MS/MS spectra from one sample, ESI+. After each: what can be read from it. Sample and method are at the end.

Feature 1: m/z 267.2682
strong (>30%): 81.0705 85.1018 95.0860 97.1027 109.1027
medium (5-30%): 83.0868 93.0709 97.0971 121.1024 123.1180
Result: Composition C18H35O+; not identified further. Retention time: 17 s.
Ranked candidates for C18H36O2 [M+H-H2O]+: 0.10 stearic acid, CCCCCCCCCCCCCCCCCC(=O)O; 0.90 something else
Annotated peaks: m/z 81.0705 C6H9+; m/z 83.0868 C6H11+; m/z 85.1018 C6H13+; m/z 93.0709 C7H9+; m/z 95.0860 C7H11+

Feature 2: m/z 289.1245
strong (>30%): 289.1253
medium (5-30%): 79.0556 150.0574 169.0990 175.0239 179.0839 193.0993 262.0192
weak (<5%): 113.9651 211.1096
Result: No annotation. Retention time: 33 s.

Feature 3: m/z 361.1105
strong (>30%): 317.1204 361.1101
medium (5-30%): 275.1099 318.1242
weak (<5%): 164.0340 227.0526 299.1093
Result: Ion C13H22NaO10+, likely [M+Na]+ of C13H22O10; structure open. Retention time: 33 s.
Annotated peaks: m/z 227.0526 C8H12NaO6+; m/z 275.1099 C10H20NaO7+ loss of C3H2O3; m/z 317.1204 C12H22NaO8+ loss of CO2; m/z 361.1101 C13H22NaO10+ (precursor)

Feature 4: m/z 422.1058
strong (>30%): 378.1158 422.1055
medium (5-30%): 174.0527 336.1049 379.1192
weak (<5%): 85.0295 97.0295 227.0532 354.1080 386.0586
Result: Ion C17H21NNaO10+, likely [M+Na]+ of C17H21NO10; structure open. Retention time: 36 s.
Ranked candidates for C17H21NO10 [M+Na]+: 0.07 CC(=O)Nc1ccc(OC2OC(COC(=O)CC(=O)O)C(O)C(O)C2O)cc1 (in silico); 0.03 O=C(O)CC(=O)OCC1OC(Oc2cc3c(cc2O)NCC3)C(O)C(O)C1O (in silico); 0.90 something else
Annotated peaks: m/z 85.0295 C4H5O2+; m/z 97.0295 C5H5O2+; m/z 174.0527 C8H9NNaO2+; m/z 227.0532 C8H12NaO6+; m/z 336.1049 C14H19NNaO7+ loss of C3H2O3; m/z 378.1158 C16H21NNaO8+ loss of CO2; m/z 422.1055 C17H21NNaO10+ (precursor)

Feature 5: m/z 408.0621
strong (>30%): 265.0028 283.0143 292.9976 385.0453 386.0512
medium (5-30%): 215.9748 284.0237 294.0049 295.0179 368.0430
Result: No annotation. Retention time: 38 s.

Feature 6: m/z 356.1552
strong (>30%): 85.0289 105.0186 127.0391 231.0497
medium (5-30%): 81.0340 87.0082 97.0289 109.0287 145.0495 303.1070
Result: Ion C13H26NO10+, likely [M+NH4]+ of C13H22O10; structure open. Retention time: 43 s.
Annotated peaks: m/z 81.0340 C5H5O+; m/z 85.0289 C4H5O2+; m/z 87.0082 C3H3O3+; m/z 97.0289 C5H5O2+; m/z 105.0186 C3H5O4+; m/z 109.0287 C6H5O2+; m/z 127.0391 C6H7O3+; m/z 145.0495 C6H9O4+; m/z 303.1070 C13H19O8+ loss of 2 H2O + NH3

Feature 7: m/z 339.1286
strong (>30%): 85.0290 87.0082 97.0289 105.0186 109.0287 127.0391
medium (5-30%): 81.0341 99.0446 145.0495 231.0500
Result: Ion C13H23O10+, likely [M+H]+ of C13H22O10; structure open. Retention time: 48 s.
Annotated peaks: m/z 81.0341 C5H5O+; m/z 85.0290 C4H5O2+; m/z 87.0082 C3H3O3+; m/z 97.0289 C5H5O2+; m/z 99.0446 C5H7O2+; m/z 105.0186 C3H5O4+; m/z 109.0287 C6H5O2+; m/z 127.0391 C6H7O3+; m/z 145.0495 C6H9O4+

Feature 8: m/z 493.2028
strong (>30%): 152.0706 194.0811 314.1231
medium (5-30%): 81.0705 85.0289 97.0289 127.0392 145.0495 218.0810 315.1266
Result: Ion C20H33N2O12+, likely [M+NH4]+ of C20H29NO12; structure open. Retention time: 54 s.
Annotated peaks: m/z 81.0705 C6H9+; m/z 85.0289 C4H5O2+; m/z 97.0289 C5H5O2+; m/z 127.0392 C6H7O3+; m/z 145.0495 C6H9O4+; m/z 152.0706 C8H10NO2+; m/z 194.0811 C10H12NO3+; m/z 218.0810 C12H12NO3+; m/z 314.1231 C14H20NO7+

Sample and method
Sample origin: Zea mays
Instrument: Q-Exactive
Run details: method: Q-Exactive LC-MS/MS; health: healthy
Title: 3D-Maize I
